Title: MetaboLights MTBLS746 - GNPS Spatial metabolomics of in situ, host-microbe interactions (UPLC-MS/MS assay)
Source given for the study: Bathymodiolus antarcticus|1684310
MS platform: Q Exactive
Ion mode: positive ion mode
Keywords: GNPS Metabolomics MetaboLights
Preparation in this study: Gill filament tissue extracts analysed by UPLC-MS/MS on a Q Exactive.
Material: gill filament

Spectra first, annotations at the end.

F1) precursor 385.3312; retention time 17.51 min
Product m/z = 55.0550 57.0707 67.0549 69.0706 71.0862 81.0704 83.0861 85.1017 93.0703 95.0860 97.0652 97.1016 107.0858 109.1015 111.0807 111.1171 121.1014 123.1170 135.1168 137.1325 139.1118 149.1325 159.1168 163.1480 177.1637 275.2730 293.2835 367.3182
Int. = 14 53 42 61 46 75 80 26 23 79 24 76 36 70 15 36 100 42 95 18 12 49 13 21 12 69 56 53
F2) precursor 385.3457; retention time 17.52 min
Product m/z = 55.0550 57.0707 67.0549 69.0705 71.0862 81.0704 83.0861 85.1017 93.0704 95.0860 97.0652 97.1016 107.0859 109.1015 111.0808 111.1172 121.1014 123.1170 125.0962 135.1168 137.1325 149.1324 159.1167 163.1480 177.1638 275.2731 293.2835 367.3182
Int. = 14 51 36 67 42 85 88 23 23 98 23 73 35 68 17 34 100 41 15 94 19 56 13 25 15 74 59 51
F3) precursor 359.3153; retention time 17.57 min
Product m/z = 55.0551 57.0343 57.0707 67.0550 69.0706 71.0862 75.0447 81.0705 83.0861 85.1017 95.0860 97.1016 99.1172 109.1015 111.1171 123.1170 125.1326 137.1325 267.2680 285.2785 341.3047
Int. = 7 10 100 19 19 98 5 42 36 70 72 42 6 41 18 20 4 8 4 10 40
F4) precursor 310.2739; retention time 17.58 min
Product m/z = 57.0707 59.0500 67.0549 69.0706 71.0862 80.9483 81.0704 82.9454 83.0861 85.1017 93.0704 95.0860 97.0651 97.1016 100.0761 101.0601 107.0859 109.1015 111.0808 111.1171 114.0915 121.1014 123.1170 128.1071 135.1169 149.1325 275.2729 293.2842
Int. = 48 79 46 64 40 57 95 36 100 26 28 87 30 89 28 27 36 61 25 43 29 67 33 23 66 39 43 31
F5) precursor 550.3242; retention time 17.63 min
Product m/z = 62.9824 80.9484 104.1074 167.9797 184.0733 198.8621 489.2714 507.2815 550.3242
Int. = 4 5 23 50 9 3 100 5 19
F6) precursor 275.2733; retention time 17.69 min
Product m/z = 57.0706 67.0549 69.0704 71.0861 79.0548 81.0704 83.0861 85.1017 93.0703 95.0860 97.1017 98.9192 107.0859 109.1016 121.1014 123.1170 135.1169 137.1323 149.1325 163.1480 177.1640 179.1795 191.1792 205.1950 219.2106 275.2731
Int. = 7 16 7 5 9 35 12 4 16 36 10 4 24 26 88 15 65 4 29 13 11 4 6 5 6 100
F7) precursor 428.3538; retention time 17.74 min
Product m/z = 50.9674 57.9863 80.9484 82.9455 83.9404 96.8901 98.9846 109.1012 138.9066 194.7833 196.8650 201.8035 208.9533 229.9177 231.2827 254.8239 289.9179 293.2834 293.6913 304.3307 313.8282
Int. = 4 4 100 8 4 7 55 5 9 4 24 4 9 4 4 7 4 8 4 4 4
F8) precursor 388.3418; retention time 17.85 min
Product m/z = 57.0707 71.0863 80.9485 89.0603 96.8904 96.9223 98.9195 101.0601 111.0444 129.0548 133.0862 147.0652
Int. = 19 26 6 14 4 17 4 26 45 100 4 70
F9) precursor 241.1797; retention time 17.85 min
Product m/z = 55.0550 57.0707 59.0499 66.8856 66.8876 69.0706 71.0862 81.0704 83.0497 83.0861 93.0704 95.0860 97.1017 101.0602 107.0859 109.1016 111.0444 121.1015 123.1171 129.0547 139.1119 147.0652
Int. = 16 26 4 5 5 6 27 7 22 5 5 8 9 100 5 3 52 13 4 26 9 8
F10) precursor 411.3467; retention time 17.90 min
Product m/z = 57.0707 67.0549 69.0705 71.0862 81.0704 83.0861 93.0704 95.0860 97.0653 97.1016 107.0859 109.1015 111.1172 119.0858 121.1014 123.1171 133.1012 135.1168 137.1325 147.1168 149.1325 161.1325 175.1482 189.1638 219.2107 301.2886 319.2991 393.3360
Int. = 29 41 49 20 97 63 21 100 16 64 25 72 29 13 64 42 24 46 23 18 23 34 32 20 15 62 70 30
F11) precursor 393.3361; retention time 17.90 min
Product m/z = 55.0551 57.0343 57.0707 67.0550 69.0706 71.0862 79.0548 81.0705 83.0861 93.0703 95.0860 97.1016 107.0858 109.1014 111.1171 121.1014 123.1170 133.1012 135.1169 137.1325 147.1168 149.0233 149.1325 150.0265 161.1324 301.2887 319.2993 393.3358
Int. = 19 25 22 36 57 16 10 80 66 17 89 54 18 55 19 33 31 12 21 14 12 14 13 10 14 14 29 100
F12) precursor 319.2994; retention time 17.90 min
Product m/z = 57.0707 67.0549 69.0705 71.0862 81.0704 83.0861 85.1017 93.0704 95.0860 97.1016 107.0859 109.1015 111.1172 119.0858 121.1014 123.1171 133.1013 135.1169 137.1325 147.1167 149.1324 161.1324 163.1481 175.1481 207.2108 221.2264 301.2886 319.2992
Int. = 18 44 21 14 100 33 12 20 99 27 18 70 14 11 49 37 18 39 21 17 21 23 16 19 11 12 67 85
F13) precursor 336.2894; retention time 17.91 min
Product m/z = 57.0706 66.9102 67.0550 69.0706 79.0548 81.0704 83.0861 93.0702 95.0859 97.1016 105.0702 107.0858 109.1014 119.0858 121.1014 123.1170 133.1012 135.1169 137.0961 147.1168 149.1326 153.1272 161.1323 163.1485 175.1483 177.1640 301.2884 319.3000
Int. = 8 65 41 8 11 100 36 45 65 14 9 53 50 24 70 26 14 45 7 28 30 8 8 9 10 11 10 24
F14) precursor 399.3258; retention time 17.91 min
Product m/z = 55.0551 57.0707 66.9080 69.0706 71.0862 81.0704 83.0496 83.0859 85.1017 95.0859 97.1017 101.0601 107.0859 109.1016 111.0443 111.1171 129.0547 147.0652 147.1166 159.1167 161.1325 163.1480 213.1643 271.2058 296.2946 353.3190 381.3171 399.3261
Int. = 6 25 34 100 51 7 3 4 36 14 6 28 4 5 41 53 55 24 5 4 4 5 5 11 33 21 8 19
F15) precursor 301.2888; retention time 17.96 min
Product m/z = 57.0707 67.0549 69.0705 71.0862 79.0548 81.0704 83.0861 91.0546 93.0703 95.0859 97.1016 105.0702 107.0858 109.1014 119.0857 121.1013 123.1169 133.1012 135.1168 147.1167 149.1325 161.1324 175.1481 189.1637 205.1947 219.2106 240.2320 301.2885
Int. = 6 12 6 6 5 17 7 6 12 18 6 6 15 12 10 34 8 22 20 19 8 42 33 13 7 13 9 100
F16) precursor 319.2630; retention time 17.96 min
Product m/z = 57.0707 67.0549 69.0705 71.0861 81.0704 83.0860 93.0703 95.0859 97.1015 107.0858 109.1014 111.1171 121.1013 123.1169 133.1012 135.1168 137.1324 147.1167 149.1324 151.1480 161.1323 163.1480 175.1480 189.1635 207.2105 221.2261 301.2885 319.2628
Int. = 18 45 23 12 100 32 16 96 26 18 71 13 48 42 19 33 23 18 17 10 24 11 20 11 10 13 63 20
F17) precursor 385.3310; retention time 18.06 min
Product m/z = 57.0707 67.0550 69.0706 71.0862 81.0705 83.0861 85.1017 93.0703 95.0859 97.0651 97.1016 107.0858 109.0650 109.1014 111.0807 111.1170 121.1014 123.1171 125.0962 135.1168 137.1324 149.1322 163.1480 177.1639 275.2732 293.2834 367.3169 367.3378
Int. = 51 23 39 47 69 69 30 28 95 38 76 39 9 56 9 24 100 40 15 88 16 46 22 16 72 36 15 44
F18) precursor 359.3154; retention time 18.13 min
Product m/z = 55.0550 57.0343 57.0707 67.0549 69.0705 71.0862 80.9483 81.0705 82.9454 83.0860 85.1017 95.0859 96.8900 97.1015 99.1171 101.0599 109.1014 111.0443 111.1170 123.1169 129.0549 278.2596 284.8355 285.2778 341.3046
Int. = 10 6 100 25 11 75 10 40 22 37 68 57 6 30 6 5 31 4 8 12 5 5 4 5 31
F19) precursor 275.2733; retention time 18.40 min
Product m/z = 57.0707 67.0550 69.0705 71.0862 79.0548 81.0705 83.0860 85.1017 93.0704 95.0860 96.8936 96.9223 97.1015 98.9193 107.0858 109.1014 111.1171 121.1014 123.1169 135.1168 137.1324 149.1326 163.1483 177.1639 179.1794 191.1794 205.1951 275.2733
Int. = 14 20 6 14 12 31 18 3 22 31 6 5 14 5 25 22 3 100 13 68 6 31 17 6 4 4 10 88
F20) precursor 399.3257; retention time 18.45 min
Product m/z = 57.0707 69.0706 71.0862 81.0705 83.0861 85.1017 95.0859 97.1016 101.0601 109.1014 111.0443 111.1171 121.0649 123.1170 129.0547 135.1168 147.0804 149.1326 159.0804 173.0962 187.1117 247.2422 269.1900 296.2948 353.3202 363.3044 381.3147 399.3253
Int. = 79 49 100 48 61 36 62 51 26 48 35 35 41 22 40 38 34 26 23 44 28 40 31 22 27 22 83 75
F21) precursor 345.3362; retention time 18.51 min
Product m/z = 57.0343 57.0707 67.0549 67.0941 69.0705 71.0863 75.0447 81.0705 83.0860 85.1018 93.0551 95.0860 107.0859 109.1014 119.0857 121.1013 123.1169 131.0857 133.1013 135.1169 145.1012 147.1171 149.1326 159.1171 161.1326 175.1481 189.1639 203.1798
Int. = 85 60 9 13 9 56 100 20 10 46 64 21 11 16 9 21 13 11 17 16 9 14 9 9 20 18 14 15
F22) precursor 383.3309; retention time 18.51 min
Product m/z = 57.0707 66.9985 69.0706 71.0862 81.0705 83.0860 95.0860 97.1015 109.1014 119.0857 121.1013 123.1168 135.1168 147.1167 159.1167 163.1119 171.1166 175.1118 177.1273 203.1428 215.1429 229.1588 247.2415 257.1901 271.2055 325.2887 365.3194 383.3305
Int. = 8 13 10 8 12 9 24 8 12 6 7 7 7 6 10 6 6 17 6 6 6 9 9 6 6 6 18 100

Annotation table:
F1 (385.3312): C23H45O4+; most likely C23H44O4 as [M+H]+. No structure assigned.
Fragment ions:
  55.0550 C4H7+
  57.0707 C4H9+
  67.0549 C5H7+
  69.0706 C5H9+
  71.0862 C5H11+
  81.0704 C6H9+
  83.0861 C6H11+
  85.1017 C6H13+
  93.0703 C7H9+
  95.0860 C7H11+
  97.0652 C6H9O+
  97.1016 C7H13+
  107.0858 C8H11+
  109.1015 C8H13+
  111.0807 C7H11O+
  111.1171 C8H15+
  121.1014 C9H13+
  123.1170 C9H15+
  135.1168 C10H15+
  137.1325 C10H17+
  139.1118 C9H15O+
  149.1325 C11H17+
  159.1168 C12H15+
  163.1480 C12H19+
  177.1637 C13H21+
F2 (385.3457): The ion is C27H45O+.
Fragment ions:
  55.0550 C4H7+
  57.0707 C4H9+
  67.0549 C5H7+
  69.0705 C5H9+
  71.0862 C5H11+
  81.0704 C6H9+
  83.0861 C6H11+
  85.1017 C6H13+
  93.0704 C7H9+
  95.0860 C7H11+
  97.0652 C6H9O+
  97.1016 C7H13+
  107.0859 C8H11+
  109.1015 C8H13+
  111.0808 C7H11O+
  111.1172 C8H15+
  121.1014 C9H13+
  123.1170 C9H15+
  125.0962 C8H13O+
  135.1168 C10H15+
  137.1325 C10H17+
  149.1324 C11H17+
  159.1167 C12H15+
  163.1480 C12H19+
  177.1638 C13H21+
F3 (359.3153): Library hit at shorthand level: MG 18:0 | C21H42O4 | [M+H]+.
Fragment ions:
  55.0551 C4H7+
  57.0343 C3H5O+
  57.0707 C4H9+
  67.0550 C5H7+
  69.0706 C5H9+
  71.0862 C5H11+
  75.0447 C3H7O2+
  81.0705 C6H9+
  83.0861 C6H11+
  85.1017 C6H13+
  95.0860 C7H11+
  97.1016 C7H13+
  99.1172 C7H15+
  109.1015 C8H13+
  111.1171 C8H15+
  123.1170 C9H15+
  137.1325 C10H17+
F4 (310.2739): The ion is C19H36NO2+.
Fragment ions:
  57.0707 C4H9+
  59.0500 C3H7O+
  67.0549 C5H7+
  69.0706 C5H9+
  71.0862 C5H11+
  81.0704 C6H9+
  83.0861 C6H11+
  85.1017 C6H13+
  93.0704 C7H9+
  95.0860 C7H11+
  97.0651 C6H9O+
  97.1016 C7H13+
  100.0761 C5H10NO+
  101.0601 C5H9O2+
  107.0859 C8H11+
  109.1015 C8H13+
  111.0808 C7H11O+ (C12H25NO lost)
  111.1171 C8H15+ (C11H21NO2 lost)
  114.0915 C6H12NO+ (C13H24O lost)
  121.1014 C9H13+ (C10H23NO2 lost)
  123.1170 C9H15+ (C10H21NO2 lost)
  128.1071 C7H14NO+ (C12H22O lost)
  135.1169 C10H15+ (C9H21NO2 lost)
  149.1325 C11H17+ (C8H19NO2 lost)
F5 (550.3242): No annotation.
F6 (275.2733): The ion is C20H35+.
Fragment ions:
  57.0706 C4H9+
  67.0549 C5H7+
  69.0704 C5H9+
  71.0861 C5H11+
  79.0548 C6H7+ (C14H28 lost)
  81.0704 C6H9+ (C14H26 lost)
  83.0861 C6H11+ (C14H24 lost)
  85.1017 C6H13+ (C14H22 lost)
  93.0703 C7H9+ (C13H26 lost)
  95.0860 C7H11+ (C13H24 lost)
  97.1017 C7H13+ (C13H22 lost)
  107.0859 C8H11+ (C12H24 lost)
  109.1016 C8H13+ (C12H22 lost)
  121.1014 C9H13+ (C11H22 lost)
  123.1170 C9H15+ (C11H20 lost)
  135.1169 C10H15+ (C10H20 lost)
  137.1323 C10H17+ (C10H18 lost)
  149.1325 C11H17+ (C9H18 lost)
  163.1480 C12H19+ (C8H16 lost)
  177.1640 C13H21+ (C7H14 lost)
  179.1795 C13H23+ (C7H12 lost)
  191.1792 C14H23+ (C6H12 lost)
  205.1950 C15H25+ (C5H10 lost)
  219.2106 C16H27+ (C4H8 lost)
  275.2731 C20H35+ precursor
F7 (428.3538): Not annotated.
F8 (388.3418): C22H42O4, seen as [M+NH4]+; assigned to Di(2-ethylhexyl) adipate, CCCCC(CC)COC(=O)CCCCC(=O)OCC(CC)CCCC.
Possible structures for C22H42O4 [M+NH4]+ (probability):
  Di(2-ethylhexyl) adipate, CCCCC(CC)COC(=O)CCCCC(=O)OCC(CC)CCCC (92%)
  other (8%)
Fragment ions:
  57.0707 C4H9+ (*CCCC)
  71.0863 C5H11+
  101.0601 C5H9O2+
  111.0444 C6H7O2+
  129.0548 C6H9O3+
  147.0652 C6H11O4+
F9 (241.1797): The ion is C14H25O3+.
Fragment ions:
  55.0550 C4H7+ (C10H18O3 lost)
  57.0707 C4H9+ (C10H16O3 lost)
  69.0706 C5H9+ (C9H16O3 lost)
  71.0862 C5H11+ (C9H14O3 lost)
  81.0704 C6H9+ (C8H16O3 lost)
  83.0497 C5H7O+ (C9H18O2 lost)
  83.0861 C6H11+ (C8H14O3 lost)
  93.0704 C7H9+ (C7H16O3 lost)
  95.0860 C7H11+ (C7H14O3 lost)
  97.1017 C7H13+ (C7H12O3 lost)
  101.0602 C5H9O2+ (C9H16O lost)
  107.0859 C8H11+ (C6H14O3 lost)
  111.0444 C6H7O2+ (C8H18O lost)
  121.1015 C9H13+ (C5H12O3 lost)
  129.0547 C6H9O3+ (C8H16 lost)
  139.1119 C9H15O+ (C5H10O2 lost)
F10 (411.3467): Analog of MG 18:1; mass difference +54.0470, +C4H6. That gives C25H46O4 ([M+H]+). The link is tentative.
Fragment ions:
  57.0707 C4H9+
  67.0549 C5H7+
  69.0705 C5H9+
  71.0862 C5H11+
  81.0704 C6H9+
  83.0861 C6H11+
  93.0704 C7H9+
  95.0860 C7H11+
  97.0653 C6H9O+
  97.1016 C7H13+
  107.0859 C8H11+
  109.1015 C8H13+
  111.1172 C8H15+
  121.1014 C9H13+
  123.1171 C9H15+
  133.1012 C10H13+
  135.1168 C10H15+
  137.1325 C10H17+
  147.1168 C11H15+
  149.1325 C11H17+
  161.1325 C12H17+
  175.1482 C13H19+
  189.1638 C14H21+
  219.2107 C16H27+ (C9H20O4 lost)
F11 (393.3361): The ion is C25H45O3+. Class: Glycerolipids.
Fragment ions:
  55.0551 C4H7+
  57.0343 C3H5O+
  57.0707 C4H9+
  67.0550 C5H7+
  69.0706 C5H9+
  71.0862 C5H11+
  79.0548 C6H7+
  81.0705 C6H9+
  83.0861 C6H11+
  93.0703 C7H9+
  95.0860 C7H11+
  97.1016 C7H13+
  107.0858 C8H11+
  109.1014 C8H13+
  111.1171 C8H15+
  121.1014 C9H13+
  123.1170 C9H15+
  133.1012 C10H13+
  135.1169 C10H15+
  137.1325 C10H17+
  147.1168 C11H15+
  149.1325 C11H17+
  161.1324 C12H17+
  393.3358 C25H45O3+ precursor
F12 (319.2994): The ion is C22H39O+.
Fragment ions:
  57.0707 C4H9+
  67.0549 C5H7+
  69.0705 C5H9+
  71.0862 C5H11+
  81.0704 C6H9+
  83.0861 C6H11+
  85.1017 C6H13+
  93.0704 C7H9+
  95.0860 C7H11+
  97.1016 C7H13+
  107.0859 C8H11+
  109.1015 C8H13+
  111.1172 C8H15+
  119.0858 C9H11+
  121.1014 C9H13+ (C13H26O lost)
  123.1171 C9H15+ (C13H24O lost)
  133.1013 C10H13+ (C12H26O lost)
  135.1169 C10H15+ (C12H24O lost)
  137.1325 C10H17+ (C12H22O lost)
  147.1167 C11H15+ (C11H24O lost)
  149.1324 C11H17+ (C11H22O lost)
  161.1324 C12H17+ (C10H22O lost)
  163.1481 C12H19+ (C10H20O lost)
  175.1481 C13H19+ (C9H20O lost)
  207.2108 C15H27+ (C7H12O lost)
  221.2264 C16H29+ (C6H10O lost)
  319.2992 C22H39O+ precursor
F13 (336.2894): The ion is C21H38NO2+.
Fragment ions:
  57.0706 C4H9+
  67.0550 C5H7+
  69.0706 C5H9+
  79.0548 C6H7+
  81.0704 C6H9+
  83.0861 C6H11+
  93.0702 C7H9+
  95.0859 C7H11+
  97.1016 C7H13+
  105.0702 C8H9+
  107.0858 C8H11+
  109.1014 C8H13+
  119.0858 C9H11+
  121.1014 C9H13+
  123.1170 C9H15+
  133.1012 C10H13+
  135.1169 C10H15+
  137.0961 C9H13O+ (C12H25NO lost)
  147.1168 C11H15+ (C10H23NO2 lost)
  149.1326 C11H17+ (C10H21NO2 lost)
  153.1272 C10H17O+ (C11H21NO lost)
  161.1323 C12H17+ (C9H21NO2 lost)
  163.1485 C12H19+ (C9H19NO2 lost)
  175.1483 C13H19+ (C8H19NO2 lost)
  177.1640 C13H21+ (C8H17NO2 lost)
F14 (399.3258): The ion is C27H43O2+.
Fragment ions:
  55.0551 C4H7+
  57.0707 C4H9+
  69.0706 C5H9+
  71.0862 C5H11+
  81.0704 C6H9+
  83.0859 C6H11+
  85.1017 C6H13+
  95.0859 C7H11+
  97.1017 C7H13+
  101.0601 C5H9O2+
  107.0859 C8H11+
  109.1016 C8H13+
  111.0443 C6H7O2+
  111.1171 C8H15+
  147.1166 C11H15+
  159.1167 C12H15+
  163.1480 C12H19+
  213.1643 C16H21+ (C11H22O2 lost)
  271.2058 C19H27O+ (C8H16O lost)
  381.3171 C27H41O+ (H2O lost)
  399.3261 C27H43O2+ precursor
F15 (301.2888): The ion is C22H37+.
Fragment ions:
  57.0707 C4H9+
  67.0549 C5H7+
  69.0705 C5H9+
  71.0862 C5H11+
  79.0548 C6H7+
  81.0704 C6H9+
  83.0861 C6H11+
  91.0546 C7H7+
  93.0703 C7H9+
  95.0859 C7H11+
  97.1016 C7H13+
  105.0702 C8H9+ (C14H28 lost)
  107.0858 C8H11+ (C14H26 lost)
  109.1014 C8H13+ (C14H24 lost)
  119.0857 C9H11+ (C13H26 lost)
  121.1013 C9H13+ (C13H24 lost)
  123.1169 C9H15+ (C13H22 lost)
  133.1012 C10H13+ (C12H24 lost)
  135.1168 C10H15+ (C12H22 lost)
  147.1167 C11H15+ (C11H22 lost)
  149.1325 C11H17+ (C11H20 lost)
  161.1324 C12H17+ (C10H20 lost)
  175.1481 C13H19+ (C9H18 lost)
  189.1637 C14H21+ (C8H16 lost)
  205.1947 C15H25+ (C7H12 lost)
  219.2106 C16H27+ (C6H10 lost)
  301.2885 C22H37+ precursor
F16 (319.2630): The ion is C21H35O2+.
Fragment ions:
  57.0707 C4H9+
  67.0549 C5H7+
  69.0705 C5H9+
  71.0861 C5H11+
  81.0704 C6H9+
  83.0860 C6H11+
  93.0703 C7H9+
  95.0859 C7H11+
  97.1015 C7H13+
  107.0858 C8H11+
  109.1014 C8H13+
  111.1171 C8H15+
  121.1013 C9H13+ (C12H22O2 lost)
  123.1169 C9H15+ (C12H20O2 lost)
  133.1012 C10H13+ (C11H22O2 lost)
  135.1168 C10H15+ (C11H20O2 lost)
  137.1324 C10H17+ (C11H18O2 lost)
  147.1167 C11H15+ (C10H20O2 lost)
  149.1324 C11H17+ (C10H18O2 lost)
  151.1480 C11H19+ (C10H16O2 lost)
  161.1323 C12H17+ (C9H18O2 lost)
  163.1480 C12H19+ (C9H16O2 lost)
  175.1480 C13H19+ (C8H16O2 lost)
  189.1635 C14H21+ (C7H14O2 lost)
  207.2105 C15H27+ (C6H8O2 lost)
  221.2261 C16H29+ (C5H6O2 lost)
  319.2628 C21H35O2+ precursor
F17 (385.3310): C23H45O4+; most likely C23H44O4 as [M+H]+. No structure assigned.
Fragment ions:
  57.0707 C4H9+
  67.0550 C5H7+
  69.0706 C5H9+
  71.0862 C5H11+
  81.0705 C6H9+
  83.0861 C6H11+
  85.1017 C6H13+
  93.0703 C7H9+
  95.0859 C7H11+
  97.0651 C6H9O+
  97.1016 C7H13+
  107.0858 C8H11+
  109.0650 C7H9O+
  109.1014 C8H13+
  111.0807 C7H11O+
  111.1170 C8H15+
  121.1014 C9H13+
  123.1171 C9H15+
  125.0962 C8H13O+
  135.1168 C10H15+
  137.1324 C10H17+
  149.1322 C11H17+
  163.1480 C12H19+
  177.1639 C13H21+
  275.2732 C20H35+ (C3H10O4 lost)
F18 (359.3154): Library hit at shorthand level: MG 18:0 | C21H42O4 | [M+H]+.
Fragment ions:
  55.0550 C4H7+
  57.0343 C3H5O+
  57.0707 C4H9+
  67.0549 C5H7+
  69.0705 C5H9+
  71.0862 C5H11+
  81.0705 C6H9+
  83.0860 C6H11+
  85.1017 C6H13+
  95.0859 C7H11+
  97.1015 C7H13+
  99.1171 C7H15+
  109.1014 C8H13+
  111.1170 C8H15+
  123.1169 C9H15+
F19 (275.2733): The ion is C20H35+.
Fragment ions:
  57.0707 C4H9+
  67.0550 C5H7+
  69.0705 C5H9+
  71.0862 C5H11+
  79.0548 C6H7+ (C14H28 lost)
  81.0705 C6H9+ (C14H26 lost)
  83.0860 C6H11+ (C14H24 lost)
  93.0704 C7H9+ (C13H26 lost)
  95.0860 C7H11+ (C13H24 lost)
  97.1015 C7H13+ (C13H22 lost)
  107.0858 C8H11+ (C12H24 lost)
  109.1014 C8H13+ (C12H22 lost)
  121.1014 C9H13+ (C11H22 lost)
  123.1169 C9H15+ (C11H20 lost)
  135.1168 C10H15+ (C10H20 lost)
  137.1324 C10H17+ (C10H18 lost)
  149.1326 C11H17+ (C9H18 lost)
  163.1483 C12H19+ (C8H16 lost)
  177.1639 C13H21+ (C7H14 lost)
  179.1794 C13H23+ (C7H12 lost)
  191.1794 C14H23+ (C6H12 lost)
  205.1951 C15H25+ (C5H10 lost)
  275.2733 C20H35+ precursor
F20 (399.3257): The ion is C27H43O2+.
Possible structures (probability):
  CC(C)CCCC(C)C1CCC2C3CCC45OC4C(=O)C=CC5(C)C3CCC12C as [M+H]+ (7%)
  CC(C)CCCC(C)C1CCC2C3C=CC4=CC(=O)C(O)CC4(C)C3CCC12C as [M+H]+ (7%)
  CC(C)CCCC(C)C1CCC2C3CC(O)C4=CC(=O)C(O)CC4(C)C3CCC12C as [M+H-H2O]+ (6%)
  CC(C)CCCC(C)C1CCC2C3CCC4=CC(=O)C(O)(O)CC4(C)C3CCC12C as [M+H-H2O]+ (5%)
  CC(C)CCCC(C)C1CCC2C3CCC4=CC(=O)CC(O)(O)C4(C)C3CCC12C as [M+H-H2O]+ (4%)
  other (71%)
Fragment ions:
  57.0707 C4H9+
  69.0706 C5H9+
  71.0862 C5H11+
  81.0705 C6H9+
  83.0861 C6H11+
  85.1017 C6H13+
  95.0859 C7H11+
  97.1016 C7H13+
  101.0601 C5H9O2+
  109.1014 C8H13+
  111.0443 C6H7O2+
  111.1171 C8H15+
  121.0649 C8H9O+
  123.1170 C9H15+
  135.1168 C10H15+
  147.0804 C10H11O+
  149.1326 C11H17+
  159.0804 C11H11O+
  173.0962 C12H13O+
  187.1117 C13H15O+
  247.2422 C18H31+ (C9H12O2 lost)
  269.1900 C19H25O+ (C8H18O lost)
  353.3202 C26H41+ (CH2O2 lost)
  399.3253 C27H43O2+ precursor
F21 (345.3362): Lipid MG O-18:0 (C21H44O3, [M+H]+); chains and positions are not fixed.
Fragment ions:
  57.0343 C3H5O+
  57.0707 C4H9+
  67.0549 C5H7+
  69.0705 C5H9+
  71.0863 C5H11+
  75.0447 C3H7O2+
  81.0705 C6H9+
  83.0860 C6H11+
  85.1018 C6H13+
  93.0551 C3H9O3+
  95.0860 C7H11+
  107.0859 C8H11+
  109.1014 C8H13+
  121.1013 C9H13+
  123.1169 C9H15+
  135.1169 C10H15+
  149.1326 C11H17+ (C10H28O3 lost)
F22 (383.3309): The ion is C27H43O+.
Possible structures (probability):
  Cholest-4,6-Dien-3-One, CC(C)CCCC(C)C1CCC2C3C=CC4=CC(=O)CCC4(C)C3CCC12C as [M+H]+ (30%)
  7-alpha-hydroxy-4-cholesten-3-one, CC(C)CCCC(C)C1CCC2C3C(O)CC4=CC(=O)CCC4(C)C3CCC12C as [M+H-H2O]+ (14%)
  CC(C)CCCC(C)C1CCC2C3CC(O)C4=CC(=O)CCC4(C)C3CCC12C as [M+H-H2O]+ (7%)
  other (49%)
Fragment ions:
  57.0707 C4H9+
  69.0706 C5H9+
  71.0862 C5H11+
  81.0705 C6H9+
  83.0860 C6H11+
  95.0860 C7H11+
  97.1015 C7H13+
  109.1014 C8H13+
  119.0857 C9H11+
  121.1013 C9H13+
  123.1168 C9H15+
  135.1168 C10H15+
  147.1167 C11H15+
  159.1167 C12H15+
  163.1119 C11H15O+
  171.1166 C13H15+
  175.1118 C12H15O+
  177.1273 C12H17O+
  203.1428 C14H19O+ (C13H24 lost)
  215.1429 C15H19O+ (C12H24 lost)
  229.1588 C16H21O+ (C11H22 lost)
  257.1901 C18H25O+ (C9H18 lost)
  271.2055 C19H27O+ (C8H16 lost)
  383.3305 C27H43O+ precursor
